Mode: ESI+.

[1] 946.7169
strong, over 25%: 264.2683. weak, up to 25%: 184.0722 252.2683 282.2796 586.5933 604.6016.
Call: Likely formula C52H99NO13 ([M+H]+, ion C52H100NO13+). Class: Sphingolipids. Retention time: 23.0 min.
Assigned peaks: 252.2683 = C17H34N+; 264.2683 = C18H34N+; 282.2796 = C18H36NO+; 586.5933 = C40H76NO+; 604.6016 = C40H78NO2+

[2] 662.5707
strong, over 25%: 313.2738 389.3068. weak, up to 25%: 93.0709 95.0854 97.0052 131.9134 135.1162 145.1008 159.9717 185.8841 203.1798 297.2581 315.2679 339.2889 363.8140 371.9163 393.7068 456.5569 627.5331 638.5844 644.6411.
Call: Level 3: DG 16:0_22:4 | C41H72O5 | [M+NH4]+. Retention time: 22.9 min.
Assigned peaks: 95.0854 = C7H11+; 135.1162 = C10H15+; 145.1008 = C11H13+; 203.1798 = C15H23+; 297.2581 = C22H33+; 313.2738 = C19H37O3+; 315.2679 = C22H35O+; 339.2889 = C21H39O3+; 627.5331 = C41H71O4+ (H2O + NH3 lost)

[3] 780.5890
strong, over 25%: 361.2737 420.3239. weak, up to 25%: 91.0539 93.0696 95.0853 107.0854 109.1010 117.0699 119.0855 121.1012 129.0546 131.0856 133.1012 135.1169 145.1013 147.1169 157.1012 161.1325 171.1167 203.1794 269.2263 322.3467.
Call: The ion is C45H83NO7P+. Class: Glycerophospholipids. Retention time: 23.0 min.
Assigned peaks: 91.0539 = C7H7+; 93.0696 = C7H9+; 95.0853 = C7H11+; 107.0854 = C8H11+; 117.0699 = C9H9+; 119.0855 = C9H11+; 121.1012 = C9H13+; 129.0546 = C6H9O3+; 131.0856 = C10H11+; 133.1012 = C10H13+; 135.1169 = C10H15+; 147.1169 = C11H15+; 157.1012 = C12H13+; 171.1167 = C13H15+; 203.1794 = C15H23+; 269.2263 = C20H29+; 322.3467 = C22H44N+; 361.2737 = C23H37O3+; 420.3239 = C22H47NO4P+

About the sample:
Organism: Homo sapiens
Mass spectrometer: LTQ Orbitrap Velos
Sample: strain: Huh7 cell line; method: positive ion mode lipidomics, LC-MS/MS; material: cultured cells (lipid extract); treatment: Zika virus infection; time: 24 h post infection
Title: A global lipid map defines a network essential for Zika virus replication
